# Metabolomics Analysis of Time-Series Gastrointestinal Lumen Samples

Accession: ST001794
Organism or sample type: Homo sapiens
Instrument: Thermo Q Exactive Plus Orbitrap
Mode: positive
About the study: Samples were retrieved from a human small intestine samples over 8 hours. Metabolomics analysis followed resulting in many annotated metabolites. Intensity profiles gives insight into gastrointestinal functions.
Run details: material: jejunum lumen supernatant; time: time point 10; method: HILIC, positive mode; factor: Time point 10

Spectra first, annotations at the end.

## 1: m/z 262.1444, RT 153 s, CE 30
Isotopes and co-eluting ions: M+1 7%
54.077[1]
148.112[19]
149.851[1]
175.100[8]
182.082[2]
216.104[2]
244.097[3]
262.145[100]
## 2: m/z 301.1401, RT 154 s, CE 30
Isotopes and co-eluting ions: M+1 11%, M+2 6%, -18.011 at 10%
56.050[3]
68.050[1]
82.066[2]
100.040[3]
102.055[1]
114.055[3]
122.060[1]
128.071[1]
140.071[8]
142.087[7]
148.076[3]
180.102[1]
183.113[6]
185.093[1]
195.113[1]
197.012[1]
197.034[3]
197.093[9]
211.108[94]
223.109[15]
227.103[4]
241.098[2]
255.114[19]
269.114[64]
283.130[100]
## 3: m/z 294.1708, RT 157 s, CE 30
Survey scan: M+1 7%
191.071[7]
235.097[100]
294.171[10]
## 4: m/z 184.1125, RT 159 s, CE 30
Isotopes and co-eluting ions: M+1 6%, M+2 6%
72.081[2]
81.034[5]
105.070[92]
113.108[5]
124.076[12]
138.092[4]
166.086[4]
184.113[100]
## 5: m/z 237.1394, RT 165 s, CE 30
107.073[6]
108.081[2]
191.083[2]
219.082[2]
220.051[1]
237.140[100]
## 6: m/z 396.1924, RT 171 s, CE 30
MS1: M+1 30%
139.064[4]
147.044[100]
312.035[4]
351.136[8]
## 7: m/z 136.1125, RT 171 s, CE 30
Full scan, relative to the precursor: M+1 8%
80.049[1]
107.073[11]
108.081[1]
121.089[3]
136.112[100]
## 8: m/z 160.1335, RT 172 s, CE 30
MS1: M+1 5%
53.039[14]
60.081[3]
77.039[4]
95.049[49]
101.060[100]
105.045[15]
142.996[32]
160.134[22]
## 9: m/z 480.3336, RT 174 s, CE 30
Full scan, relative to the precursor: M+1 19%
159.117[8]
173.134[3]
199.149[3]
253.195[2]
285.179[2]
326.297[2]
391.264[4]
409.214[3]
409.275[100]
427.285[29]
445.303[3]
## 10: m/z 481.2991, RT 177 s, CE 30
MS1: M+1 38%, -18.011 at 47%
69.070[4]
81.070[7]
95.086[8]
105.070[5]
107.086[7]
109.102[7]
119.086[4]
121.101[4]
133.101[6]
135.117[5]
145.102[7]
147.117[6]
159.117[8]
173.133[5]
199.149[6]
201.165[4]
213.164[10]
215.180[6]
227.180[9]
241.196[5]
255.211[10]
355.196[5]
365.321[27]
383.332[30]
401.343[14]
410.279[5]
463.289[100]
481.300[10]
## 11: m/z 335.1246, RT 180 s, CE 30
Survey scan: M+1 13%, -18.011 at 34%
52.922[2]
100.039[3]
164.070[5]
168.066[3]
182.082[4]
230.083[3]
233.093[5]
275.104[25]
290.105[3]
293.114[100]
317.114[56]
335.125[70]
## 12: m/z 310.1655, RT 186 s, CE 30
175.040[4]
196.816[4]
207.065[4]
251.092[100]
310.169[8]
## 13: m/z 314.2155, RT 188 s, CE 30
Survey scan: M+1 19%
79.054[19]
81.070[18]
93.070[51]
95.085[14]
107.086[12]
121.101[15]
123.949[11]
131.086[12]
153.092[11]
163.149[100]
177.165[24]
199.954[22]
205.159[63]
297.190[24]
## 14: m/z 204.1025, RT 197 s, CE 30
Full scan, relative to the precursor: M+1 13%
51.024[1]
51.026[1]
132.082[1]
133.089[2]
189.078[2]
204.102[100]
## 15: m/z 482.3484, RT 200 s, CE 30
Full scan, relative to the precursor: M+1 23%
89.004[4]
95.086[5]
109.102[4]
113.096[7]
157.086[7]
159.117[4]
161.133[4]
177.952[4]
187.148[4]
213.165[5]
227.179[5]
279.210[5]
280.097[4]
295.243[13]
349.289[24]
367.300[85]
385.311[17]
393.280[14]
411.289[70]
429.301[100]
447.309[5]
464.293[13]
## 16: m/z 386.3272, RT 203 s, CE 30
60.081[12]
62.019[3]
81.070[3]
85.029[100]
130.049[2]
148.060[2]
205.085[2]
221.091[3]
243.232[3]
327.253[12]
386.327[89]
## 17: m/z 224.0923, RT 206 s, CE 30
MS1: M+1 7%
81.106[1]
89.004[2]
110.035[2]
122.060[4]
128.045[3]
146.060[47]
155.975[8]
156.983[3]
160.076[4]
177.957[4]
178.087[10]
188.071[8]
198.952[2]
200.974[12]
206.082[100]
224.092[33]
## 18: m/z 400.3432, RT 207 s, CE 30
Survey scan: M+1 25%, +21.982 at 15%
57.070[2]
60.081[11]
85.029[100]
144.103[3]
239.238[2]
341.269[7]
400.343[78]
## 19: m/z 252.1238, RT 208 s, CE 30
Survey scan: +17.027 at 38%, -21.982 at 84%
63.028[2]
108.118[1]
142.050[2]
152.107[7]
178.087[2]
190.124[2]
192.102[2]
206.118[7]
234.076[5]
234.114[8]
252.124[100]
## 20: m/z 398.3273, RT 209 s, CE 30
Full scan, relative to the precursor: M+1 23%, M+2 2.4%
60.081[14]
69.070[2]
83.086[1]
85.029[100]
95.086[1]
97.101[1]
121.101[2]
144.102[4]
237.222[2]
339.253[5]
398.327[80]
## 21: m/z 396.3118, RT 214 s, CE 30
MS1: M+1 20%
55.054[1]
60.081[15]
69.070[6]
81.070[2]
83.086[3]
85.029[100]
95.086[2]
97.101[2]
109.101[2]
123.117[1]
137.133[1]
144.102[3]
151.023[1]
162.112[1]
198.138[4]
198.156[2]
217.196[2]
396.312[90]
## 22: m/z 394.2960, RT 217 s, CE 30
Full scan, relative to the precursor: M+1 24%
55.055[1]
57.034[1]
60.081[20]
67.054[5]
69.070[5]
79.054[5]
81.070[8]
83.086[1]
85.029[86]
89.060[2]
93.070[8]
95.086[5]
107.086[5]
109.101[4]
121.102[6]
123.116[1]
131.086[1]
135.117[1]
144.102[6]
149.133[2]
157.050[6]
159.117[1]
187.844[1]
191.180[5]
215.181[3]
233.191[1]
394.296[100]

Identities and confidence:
1 (262.1444): Ion formula C15H20NO3+; adduct and structure open. Confidence 0.96.
Peak assignments: 148.112: C10H14N+; 175.100: C11H13NO+•; 182.082: C9H12NO3+ (loss of C6H8); 262.145: C15H20NO3+ precursor
2 (301.1401): Likely formula C13H20N2O6 ([M+H]+, ion C13H21N2O6+). Confidence 0.93.
Peak assignments: 140.071: C7H10NO2+; 142.087: C7H12NO2+; 183.113: C9H15N2O2+; 197.093: C9H13N2O3+; 211.108: C10H15N2O3+ (loss of C3H6O3); 223.109: C11H15N2O3+ (loss of C2H6O3); 269.114: C12H17N2O5+ (loss of CH4O); 283.130: C13H19N2O5+ (loss of H2O)
3 (294.1708): Ion formula C16H24NO4+; adduct and structure open. Confidence 0.92.
Peak assignments: 191.071: C11H11O3+; 235.097: C13H15O4+ (loss of C3H9N); 294.171: C16H24NO4+ precursor
4 (184.1125): Likely formula C13H14N ([M]+, ion C13H14N+). Confidence 0.98.
Peak assignments: 105.070: C8H9+ (loss of C5H5N); 184.113: C13H14N+ precursor
Possible structures for C13H14N [M]+ (probability): 1-[(3-methylphenyl)methyl]pyridin-1-ium, Cc1cccc(C[n+]2ccccc2)c1: 0.18; 1-(2-phenylethyl)pyridin-1-ium, c1ccc(CC[n+]2ccccc2)cc1: 0.14; 1-[(2-methylphenyl)methyl]pyridin-1-ium, Cc1ccccc1C[n+]1ccccc1: 0.08; other: 0.60
5 (237.1394): Ion formula C16H17N2+; adduct and structure open. Confidence 0.98.
Peak assignments: 107.073: C7H9N+•; 108.081: C7H10N+; 237.140: C16H17N2+ precursor
6 (396.1924): Ion formula C22H26N3O4+; adduct and structure open.
Peak assignments: 147.044: C9H7O2+; 351.136: C20H19N2O4+ (loss of C2H7N)
7 (136.1125): Ion formula C9H14N+; adduct and structure open. Confidence 1.00.
Peak assignments: 80.049: C5H6N+ (loss of C4H8); 107.073: C7H9N+•; 108.081: C7H10N+ (loss of C2H4); 121.089: C8H11N+•; 136.112: C9H14N+ precursor
8 (160.1335): Ion formula C8H18NO2+; adduct and structure open.
Peak assignments: 53.039: C4H5+; 101.060: C5H9O2+ (loss of C3H9N); 160.134: C8H18NO2+ precursor
9 (480.3336): Likely formula C27H42O6 ([M+NH4]+, ion C27H46NO6+). Class: Steroids and steroid derivatives. Confidence 0.91.
Peak assignments: 159.117: C12H15+; 391.264: C27H35O2+ (loss of H11NO4); 409.275: C27H37O3+ (loss of H9NO3); 427.285: C27H39O4+ (loss of 2 H2O + NH3)
10 (481.2991): Ion formula C27H45O5S+; adduct and structure open. Class: Steroids and steroid derivatives. Confidence 0.97.
Peak assignments: 69.070: C5H9+; 81.070: C6H9+; 95.086: C7H11+; 105.070: C8H9+; 107.086: C8H11+; 109.102: C8H13+; 119.086: C9H11+; 121.101: C9H13+; 133.101: C10H13+; 135.117: C10H15+; 145.102: C11H13+; 147.117: C11H15+; 159.117: C12H15+; 173.133: C13H17+; 199.149: C15H19+; 201.165: C15H21+; 213.164: C16H21+; 215.180: C16H23+; 227.180: C17H23+; 241.196: C18H25+; 255.211: C19H27+; 383.332: C27H43O+ (loss of H2O4S); 401.343: C27H45O2+ (loss of SO3); 463.289: C27H43O4S+ (loss of H2O); 481.300: C27H45O5S+ precursor
11 (335.1246): Ion formula C16H19N2O6+; adduct and structure open. Confidence 0.99.
Peak assignments: 233.093: C12H13N2O3+; 275.104: C14H15N2O4+ (loss of C2H4O2); 293.114: C14H17N2O5+ (loss of C2H2O); 317.114: C16H17N2O5+ (loss of H2O); 335.125: C16H19N2O6+ precursor
12 (310.1655): C16H24NO5, seen as [M]+; assigned to Sinapine, COc1cc(C=CC(=O)OCC[N+](C)(C)C)cc(OC)c1O. Class: Cinnamic acids and derivatives. Confidence 0.94.
Peak assignments: 207.065: C11H11O4+ (piece *C(=O)C=Cc1cc(OC)c(O)c(OC)c1); 251.092: C13H15O5+ (piece *CCOC(=O)C=Cc1cc(OC)c(O)c(OC)c1); 310.169: C16H24NO5+ precursor
Possible structures for C16H24NO5 [M]+ (probability): Sinapine, COc1cc(C=CC(=O)OCC[N+](C)(C)C)cc(OC)c1O: 0.94; other: 0.06
13 (314.2155): Ion formula probably C17H32NO2S+. Confidence 0.74.
Peak assignments: 79.054: C6H7+; 81.070: C6H9+; 93.070: C7H9+; 95.085: C7H11+; 107.086: C8H11+; 121.101: C9H13+; 131.086: C10H11+; 153.092: C9H13O2+; 163.149: C12H19+; 177.165: C13H21+; 205.159: C14H21O+
14 (204.1025): Ion formula C12H14NO2+; adduct and structure open. Confidence 1.00.
Peak assignments: 51.024: C4H3+; 132.082: C9H10N+ (loss of C3H4O2); 189.078: C11H11NO2+•; 204.102: C12H14NO2+ precursor
Possible structures for C12H13NO2 [M+H]+ (probability): 7-(Dimethylamino)-4-methylcoumarin, Cc1cc(=O)oc2cc(N(C)C)ccc12: 0.38; other: 0.62
15 (482.3484): Likely formula C27H44O6 ([M+NH4]+, ion C27H48NO6+). Class: Steroids and steroid derivatives. Confidence 0.92.
Peak assignments: 95.086: C7H11+; 109.102: C8H13+; 113.096: C7H13O+; 157.086: C8H13O3+; 161.133: C12H17+; 213.165: C16H21+; 227.179: C17H23+; 349.289: C26H37+; 367.300: C26H39O+; 385.311: C26H41O2+ (loss of CH7NO4); 393.280: C27H37O2+ (loss of H11NO4); 411.289: C27H39O3+ (loss of H9NO3); 429.301: C27H41O4+ (loss of 2 H2O + NH3)
Possible structures for C27H44O6 [M+NH4]+ (probability): CC(C(=O)O)C(=O)CCC(C)C1CCC2C3C(O)CC4CC(O)CCC4(C)C3CC(O)C12C (in silico): 0.09; CC(CC=CC(CO)C(=O)O)C1CCC2C3C(O)CC4CC(O)CCC4(C)C3CC(O)C12C: 0.04; other: 0.87
16 (386.3272): CAR 15:0, C22H43NO4, [M+H]+; acylcarnitine by its class-specific fragments.
Peak assignments: 60.081: C3H10N+; 85.029: C4H5O2+; 327.253: C19H35O4+ (loss of C3H9N); 386.327: C22H44NO4+ precursor
17 (224.0923): Likely formula C11H13NO4 ([M+H]+, ion C11H14NO4+). Confidence 0.87.
Peak assignments: 146.060: C9H8NO+ (loss of C2H6O3); 178.087: C10H12NO2+ (loss of CH2O2); 188.071: C11H10NO2+ (loss of 2 H2O); 206.082: C11H12NO3+ (loss of H2O); 224.092: C11H14NO4+ precursor
18 (400.3432): Ion formula C23H46NO4+; adduct and structure open. Confidence 1.00.
Peak assignments: 60.081: C3H10N+; 85.029: C4H5O2+; 341.269: C20H37O4+ (loss of C3H9N); 400.343: C23H46NO4+ precursor
19 (252.1238): Ion formula C13H18NO4+; adduct and structure open. Confidence 1.00.
Peak assignments: 142.050: C6H8NO3+; 152.107: C9H14NO+; 178.087: C10H12NO2+ (loss of C3H6O2); 190.124: C12H16NO+ (loss of CH2O3); 192.102: C11H14NO2+ (loss of C2H4O2); 206.118: C12H16NO2+ (loss of CH2O2); 234.114: C13H16NO3+ (loss of H2O); 252.124: C13H18NO4+ precursor
20 (398.3273): Ion formula C23H44NO4+; adduct and structure open. Class: Fatty Acyls.
Peak assignments: 60.081: C3H10N+; 85.029: C4H5O2+; 339.253: C20H35O4+ (loss of C3H9N); 398.327: C23H44NO4+ precursor
21 (396.3118): Ion formula C23H42NO4+; adduct and structure open. Class: Fatty Acyls.
Peak assignments: 60.081: C3H10N+; 69.070: C5H9+; 85.029: C4H5O2+; 396.312: C23H42NO4+ precursor
22 (394.2960): Ion formula C23H40NO4+; adduct and structure open. Class: Fatty Acyls. Confidence 1.00.
Peak assignments: 60.081: C3H10N+; 67.054: C5H7+; 69.070: C5H9+; 79.054: C6H7+; 81.070: C6H9+; 85.029: C4H5O2+; 93.070: C7H9+; 95.086: C7H11+; 107.086: C8H11+; 109.101: C8H13+; 121.102: C9H13+; 144.102: C7H14NO2+; 157.050: C7H9O4+; 191.180: C14H23+; 394.296: C23H40NO4+ precursor
